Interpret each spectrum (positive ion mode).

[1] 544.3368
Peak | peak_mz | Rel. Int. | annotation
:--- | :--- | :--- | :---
1 | 104.107 | 25 | C5H14NO+
2 | 105.110 | 2 | 
3 | 146.981 | 22 | C2H5NaO4P+
4 | 147.984 | 1 | 
5 | 162.947 | 2 | 
6 | 176.992 | 2 | 
7 | 184.073 | 4 | 
8 | 265.251 | 1 | 
9 | 339.288 | 17 | C21H39O3+
10 | 340.292 | 3 | 
11 | 441.235 | 2 | 
12 | 475.214 | 1 | 
13 | 485.263 | 100 | C23H43NaO7P+ (loss of C3H9N)
14 | 486.266 | 24 | 
15 | 487.270 | 5 | 
16 | 504.346 | 2 | 
17 | 541.321 | 1 | 
18 | 541.830 | 1 | 
19 | 544.337 | 18 | C26H52NNaO7P+ (precursor)
Assignment: Ion C26H52NNaO7P+, likely [M+Na]+ of C26H52NO7P; structure open. Estimated probability 0.99. tR 6.2 min.

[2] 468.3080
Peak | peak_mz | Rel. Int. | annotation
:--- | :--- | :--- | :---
1 | 95.086 | 2 | 
2 | 97.100 | 2 | 
3 | 98.983 | 4 | 
4 | 99.986 | 1 | 
5 | 109.100 | 2 | 
6 | 123.115 | 2 | 
7 | 124.015 | 2 | 
8 | 124.030 | 1 | 
9 | 137.132 | 1 | 
10 | 139.109 | 1 | 
11 | 142.024 | 1 | 
12 | 149.132 | 1 | 
13 | 155.010 | 10 | C3H8O5P+
14 | 173.021 | 2 | 
15 | 198.049 | 2 | 
16 | 216.061 | 1 | 
17 | 235.238 | 2 | 
18 | 251.235 | 1 | 
19 | 253.249 | 2 | 
20 | 296.294 | 18 | C19H38NO+ (loss of C3H9O6P)
21 | 296.363 | 2 | 
22 | 297.298 | 3 | 
23 | 325.024 | 1 | 
24 | 327.288 | 100 | C20H39O3+ (loss of C2H8NO4P)
25 | 328.292 | 20 | 
26 | 329.298 | 3 | 
27 | 337.281 | 2 | 
28 | 407.250 | 2 | 
29 | 423.279 | 1 | 
Assignment: Fragments are those of a lysophosphatidylethanolamine. Mass fits LPE 17:0, C22H46NO7P, as [M+H]+. tR 6.3 min.

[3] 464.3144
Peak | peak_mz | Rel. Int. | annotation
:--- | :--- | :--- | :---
1 | 98.983 | 2 | 
2 | 109.099 | 1 | 
3 | 121.102 | 1 | 
4 | 155.010 | 7 | C3H8O5P+
5 | 173.021 | 1 | C3H10O6P+
6 | 198.050 | 1 | 
7 | 292.300 | 100 | C20H38N+ (loss of C3H9O6P)
8 | 293.303 | 25 | 
9 | 294.306 | 3 | 
10 | 310.310 | 29 | C20H40NO+ (loss of C3H7O5P)
11 | 311.313 | 7 | 
12 | 390.276 | 8 | C20H41NO4P+ (loss of C3H6O2)
13 | 391.279 | 2 | 
14 | 446.300 | 5 | C23H45NO5P+ (loss of H2O)
15 | 447.305 | 2 | 
16 | 464.312 | 9 | C23H47NO6P+ (precursor)
Assignment: C23H46NO6P, seen as [M+H]+: LPE O-18:2. tR 6.4 min.

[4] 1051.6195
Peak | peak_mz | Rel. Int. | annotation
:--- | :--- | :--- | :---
1 | 106.049 | 9 | C3H8NO3+
2 | 155.010 | 7 | C3H8O5P+
3 | 173.020 | 3 | 
4 | 242.043 | 1 | 
5 | 260.053 | 5 | 
6 | 267.267 | 3 | 
7 | 341.305 | 100 | 
8 | 342.307 | 18 | 
9 | 343.310 | 3 | 
10 | 354.299 | 8 | C21H40NO3+
11 | 355.302 | 2 | 
12 | 421.270 | 30 | 
13 | 422.273 | 7 | 
14 | 423.275 | 1 | 
15 | 508.302 | 17 | 
16 | 509.304 | 4 | 
17 | 526.313 | 44 | 
18 | 527.316 | 11 | 
19 | 528.318 | 2 | 
Assignment: The ion is C48H97N2O18P2+. Estimated probability 0.95. tR 6.6 min.

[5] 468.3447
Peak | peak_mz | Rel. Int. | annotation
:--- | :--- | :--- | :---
1 | 83.098 | 6 | 
2 | 98.983 | 100 | H4O4P+
3 | 113.000 | 16 | CH6O4P+
4 | 113.060 | 6 | C6H9O2+
5 | 124.017 | 14 | 
6 | 136.043 | 5 | 
7 | 142.026 | 24 | C2H9NO4P+
8 | 149.132 | 5 | C11H17+
9 | 155.010 | 43 | C3H8O5P+
10 | 169.026 | 24 | C4H10O5P+
11 | 169.194 | 6 | C12H25+
12 | 173.020 | 31 | C3H10O6P+
13 | 175.025 | 5 | 
14 | 184.072 | 6 | 
15 | 205.193 | 5 | C15H25+
16 | 261.044 | 5 | 
17 | 279.160 | 6 | 
18 | 294.315 | 83 | C20H40N+ (loss of C3H11O6P)
19 | 295.316 | 17 | 
20 | 296.322 | 7 | 
21 | 312.327 | 11 | 
22 | 313.325 | 18 | 
23 | 317.376 | 6 | 
24 | 318.961 | 5 | 
25 | 327.324 | 30 | C21H43O2+ (loss of C2H8NO4P)
26 | 328.327 | 14 | 
27 | 329.334 | 5 | 
28 | 339.288 | 27 | C21H39O3+ (loss of C2H12NO3P)
29 | 392.297 | 5 | 
30 | 425.301 | 30 | C21H46O6P+ (loss of C2H5N)
31 | 426.308 | 12 | 
32 | 448.277 | 6 | 
33 | 448.312 | 8 | 
34 | 465.300 | 10 | 
35 | 466.318 | 7 | 
36 | 468.340 | 7 | C23H51NO6P+ (precursor)
Assignment: The ion is C23H51NO6P+. Likely class: Glycerophospholipids. Estimated probability 0.99. tR 6.9 min.

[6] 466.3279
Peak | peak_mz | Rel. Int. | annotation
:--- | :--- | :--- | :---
1 | 98.983 | 3 | 
2 | 112.110 | 1 | 
3 | 112.999 | 1 | 
4 | 124.013 | 1 | 
5 | 142.029 | 2 | 
6 | 155.011 | 7 | C3H8O5P+
7 | 169.026 | 3 | 
8 | 292.298 | 1 | 
9 | 294.315 | 100 | C20H40N+ (loss of C3H9O6P)
10 | 295.318 | 24 | 
11 | 296.321 | 3 | 
12 | 296.967 | 1 | 
13 | 312.325 | 24 | C20H42NO+ (loss of C3H7O5P)
14 | 313.330 | 7 | 
15 | 314.333 | 1 | 
16 | 339.288 | 3 | 
17 | 340.290 | 1 | 
18 | 392.291 | 10 | C20H43NO4P+ (loss of C3H6O2)
19 | 393.300 | 2 | 
20 | 448.318 | 6 | C23H47NO5P+ (loss of H2O)
21 | 449.324 | 1 | 
22 | 463.301 | 5 | 
23 | 464.307 | 4 | 
24 | 466.327 | 11 | C23H49NO6P+ (precursor)
Assignment: The ion is C23H49NO6P+. Likely class: Glycerophospholipids. Estimated probability 1.00. tR 7.0 min.

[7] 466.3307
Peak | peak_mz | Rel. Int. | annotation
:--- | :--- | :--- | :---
1 | 98.984 | 2 | 
2 | 142.025 | 1 | 
3 | 155.010 | 6 | C3H8O5P+
4 | 294.316 | 100 | C20H40N+ (loss of C3H9O6P)
5 | 295.319 | 19 | 
6 | 296.322 | 2 | 
7 | 312.326 | 22 | C20H42NO+ (loss of C3H7O5P)
8 | 313.329 | 5 | 
9 | 392.292 | 5 | C20H43NO4P+ (loss of C3H6O2)
10 | 393.293 | 2 | 
11 | 448.317 | 5 | C23H47NO5P+ (loss of H2O)
12 | 449.322 | 1 | 
13 | 466.328 | 10 | C23H49NO6P+ (precursor)
Assignment: The ion is C23H49NO6P+. Estimated probability 1.00. tR 7.0 min.

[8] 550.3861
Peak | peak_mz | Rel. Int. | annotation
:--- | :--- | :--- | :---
1 | 104.106 | 21 | C5H14NO+
2 | 124.999 | 7 | C2H6O4P+
3 | 166.063 | 3 | 
4 | 184.073 | 100 | 
5 | 185.076 | 7 | 
6 | 258.110 | 3 | 
7 | 367.319 | 4 | 
8 | 532.374 | 5 | C28H55NO6P+ (loss of H2O)
9 | 533.374 | 1 | 
10 | 550.386 | 20 | C28H57NO7P+ (precursor)
Assignment: LPC 20:1, C28H56NO7P, [M+H]+; lysophosphatidylcholine by its class-specific fragments. Double-bond position and branching are not determined. tR 7.0 min.

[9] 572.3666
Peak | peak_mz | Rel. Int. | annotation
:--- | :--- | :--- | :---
1 | 104.106 | 20 | C5H14NO+
2 | 111.042 | 3 | 
3 | 131.081 | 3 | 
4 | 136.939 | 3 | 
5 | 146.981 | 22 | C2H5NaO4P+
6 | 148.987 | 3 | 
7 | 179.106 | 3 | 
8 | 184.075 | 11 | 
9 | 188.920 | 3 | 
10 | 198.220 | 3 | 
11 | 232.092 | 4 | 
12 | 257.192 | 3 | 
13 | 269.967 | 3 | 
14 | 292.912 | 3 | 
15 | 293.288 | 3 | 
16 | 295.172 | 3 | 
17 | 331.214 | 3 | 
18 | 333.239 | 3 | 
19 | 335.911 | 4 | 
20 | 362.126 | 3 | 
21 | 367.322 | 16 | 
22 | 368.324 | 6 | 
23 | 372.060 | 3 | 
24 | 435.305 | 3 | 
25 | 457.435 | 3 | 
26 | 466.337 | 4 | C25H50NNaO3P+ (loss of C3H6O4)
27 | 469.271 | 4 | 
28 | 488.658 | 3 | 
29 | 513.292 | 100 | C25H47NaO7P+ (loss of C3H9N)
30 | 513.365 | 5 | C27H55NaO5P+ (loss of CHNO2)
31 | 514.298 | 21 | 
32 | 515.300 | 7 | 
33 | 517.998 | 3 | 
34 | 524.237 | 3 | 
35 | 533.303 | 3 | 
36 | 572.364 | 29 | C28H56NNaO7P+ (precursor)
Assignment: Ion C28H56NNaO7P+, likely [M+Na]+ of C28H56NO7P; structure open. Likely class: Glycerophospholipids. Estimated probability 0.94. tR 7.0 min.

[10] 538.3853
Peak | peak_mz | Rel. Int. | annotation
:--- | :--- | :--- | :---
1 | 84.096 | 2 | 
2 | 104.106 | 22 | C5H14NO+
3 | 104.123 | 5 | 
4 | 116.071 | 3 | 
5 | 125.000 | 6 | C2H6O4P+
6 | 135.120 | 3 | 
7 | 135.999 | 2 | 
8 | 140.068 | 3 | 
9 | 150.949 | 4 | 
10 | 163.013 | 5 | 
11 | 165.057 | 3 | 
12 | 166.060 | 4 | 
13 | 184.073 | 100 | 
14 | 185.077 | 9 | 
15 | 200.851 | 3 | 
16 | 220.931 | 2 | 
17 | 240.100 | 3 | 
18 | 244.941 | 2 | 
19 | 247.245 | 3 | 
20 | 258.107 | 4 | 
21 | 259.124 | 3 | 
22 | 288.246 | 2 | 
23 | 301.149 | 3 | 
24 | 321.200 | 3 | 
25 | 339.235 | 2 | 
26 | 355.318 | 8 | C22H43O3+ (loss of C5H14NO4P)
27 | 364.269 | 3 | 
28 | 414.301 | 3 | 
29 | 414.338 | 2 | 
30 | 444.803 | 3 | 
31 | 457.347 | 5 | 
32 | 458.745 | 2 | 
33 | 459.367 | 3 | 
34 | 464.155 | 3 | 
35 | 520.373 | 5 | C27H55NO6P+ (loss of H2O)
36 | 538.383 | 15 | C27H57NO7P+ (precursor)
Assignment: lysophosphatidylcholine; LPC 19:0; C27H56NO7P; [M+H]+. tR 7.1 min.

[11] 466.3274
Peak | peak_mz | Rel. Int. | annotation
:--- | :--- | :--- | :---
1 | 91.036 | 9 | 
2 | 91.053 | 8 | C7H7+
3 | 116.996 | 8 | 
4 | 125.091 | 8 | 
5 | 128.975 | 8 | 
6 | 130.091 | 10 | 
7 | 133.066 | 8 | 
8 | 169.032 | 9 | 
9 | 171.904 | 8 | 
10 | 184.024 | 8 | 
11 | 192.955 | 8 | 
12 | 197.192 | 8 | 
13 | 197.935 | 8 | 
14 | 205.766 | 8 | 
15 | 226.936 | 8 | 
16 | 235.044 | 8 | 
17 | 238.934 | 8 | 
18 | 238.974 | 9 | 
19 | 259.960 | 9 | 
20 | 279.133 | 9 | C12H24O5P+ (loss of C11H25NO)
21 | 292.310 | 11 | 
22 | 293.072 | 8 | 
23 | 294.315 | 100 | C20H40N+ (loss of C3H9O6P)
24 | 295.316 | 19 | 
25 | 296.328 | 8 | C20H42N+ (loss of C3H7O6P)
26 | 299.160 | 8 | C12H28O6P+ (loss of C11H21N)
27 | 312.330 | 10 | 
28 | 313.325 | 11 | 
29 | 350.036 | 8 | 
30 | 357.163 | 8 | 
31 | 366.046 | 8 | 
32 | 391.144 | 8 | 
33 | 392.291 | 8 | C20H43NO4P+ (loss of C3H6O2)
34 | 393.300 | 8 | 
35 | 405.416 | 8 | 
36 | 466.324 | 15 | C23H49NO6P+ (precursor)
Assignment: The ion is C23H49NO6P+. Estimated probability 0.95. tR 7.3 min.

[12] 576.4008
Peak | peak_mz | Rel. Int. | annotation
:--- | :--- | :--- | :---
1 | 104.107 | 15 | C5H14NO+
2 | 124.995 | 16 | 
3 | 135.117 | 9 | C10H15+
4 | 141.099 | 13 | 
5 | 155.011 | 10 | 
6 | 163.013 | 14 | 
7 | 184.074 | 100 | 
8 | 185.088 | 11 | 
9 | 205.091 | 11 | 
10 | 205.931 | 9 | 
11 | 209.084 | 10 | 
12 | 245.056 | 9 | C10H14O5P+
13 | 256.969 | 11 | 
14 | 262.885 | 9 | 
15 | 264.272 | 9 | 
16 | 264.903 | 11 | 
17 | 301.134 | 12 | 
18 | 301.945 | 8 | 
19 | 329.159 | 10 | 
20 | 332.224 | 8 | 
21 | 343.204 | 11 | C18H32O4P+
22 | 346.996 | 9 | 
23 | 363.089 | 11 | 
24 | 367.070 | 11 | 
25 | 371.773 | 9 | 
26 | 373.834 | 10 | 
27 | 385.835 | 10 | 
28 | 394.180 | 9 | 
29 | 395.306 | 8 | 
30 | 436.197 | 10 | 
31 | 439.341 | 27 | 
32 | 456.534 | 9 | 
33 | 489.242 | 8 | 
34 | 558.383 | 9 | 
35 | 561.340 | 11 | 
36 | 576.406 | 16 | C30H59NO7P+ (precursor)
Assignment: Fragments are those of a lysophosphatidylcholine. Mass fits LPC 22:2, C30H58NO7P, as [M+H]+. tR 7.4 min.

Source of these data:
Source: Homo sapiens
Instrument: maXis
Study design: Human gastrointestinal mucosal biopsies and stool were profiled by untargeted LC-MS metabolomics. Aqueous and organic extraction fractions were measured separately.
Method: organic extract, maXis
Material: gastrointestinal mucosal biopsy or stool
Title: Human dataset
